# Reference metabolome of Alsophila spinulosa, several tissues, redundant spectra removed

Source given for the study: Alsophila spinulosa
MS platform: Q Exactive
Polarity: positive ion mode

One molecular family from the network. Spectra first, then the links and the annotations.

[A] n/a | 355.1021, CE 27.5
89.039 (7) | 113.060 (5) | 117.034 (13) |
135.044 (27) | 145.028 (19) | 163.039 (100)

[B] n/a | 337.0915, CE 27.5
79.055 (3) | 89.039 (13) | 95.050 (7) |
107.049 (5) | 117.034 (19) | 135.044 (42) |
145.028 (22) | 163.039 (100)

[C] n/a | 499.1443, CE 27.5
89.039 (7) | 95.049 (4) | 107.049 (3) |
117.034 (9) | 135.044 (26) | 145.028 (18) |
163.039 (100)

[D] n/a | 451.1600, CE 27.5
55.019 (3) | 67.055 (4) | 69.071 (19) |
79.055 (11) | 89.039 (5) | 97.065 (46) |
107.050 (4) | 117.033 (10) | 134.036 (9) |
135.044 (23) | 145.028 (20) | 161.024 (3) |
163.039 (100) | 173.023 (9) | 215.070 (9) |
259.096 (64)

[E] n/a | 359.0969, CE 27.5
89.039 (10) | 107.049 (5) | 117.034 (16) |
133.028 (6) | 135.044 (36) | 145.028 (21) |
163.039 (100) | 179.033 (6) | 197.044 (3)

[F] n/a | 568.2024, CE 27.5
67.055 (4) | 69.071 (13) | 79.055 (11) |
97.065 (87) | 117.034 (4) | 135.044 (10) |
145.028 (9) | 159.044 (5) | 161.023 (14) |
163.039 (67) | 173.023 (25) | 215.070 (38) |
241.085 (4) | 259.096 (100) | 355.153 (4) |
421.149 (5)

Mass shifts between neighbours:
A = B +H2O (18.011)
C = A +C6H8O4 (144.042)
D = B +C6H10O2 (114.069)
C = E +C7H8O3 (140.047)
F = D +C4H7NO3 (117.042)

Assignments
A: C16H18O9, seen as [M+H]+. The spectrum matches Chlorogenic Acid, O=C(C=Cc1ccc(O)c(O)c1)OC1CC(O)(C(=O)O)CC(O)C1O (MSI level 2). Alternative with the same formula: Cryptochlorogenic acid (O=C(C=Cc1ccc(O)c(O)c1)OC1C(O)CC(O)(C(=O)O)CC1O).
B: Likely formula C16H16O8 ([M+H]+, ion C16H17O8+). Estimated probability 0.80.
C: Main product ions: 163.039 C9H7O3+, 145.028 C9H5O2+, 135.044 C8H7O2+, 117.034 C8H5O+, 89.039 C7H5+. Best ion formula, uncertain: C22H27O13+. Estimated probability 0.74.
D: Likely formula C22H26O10 ([M+H]+, ion C22H27O10+). Estimated probability 0.71.
E: Likely formula C15H18O10 ([M+H]+, ion C15H19O10+). Estimated probability 0.96.
F: Likely formula C26H30O13 ([M+NH4]+, ion C26H34NO13+).
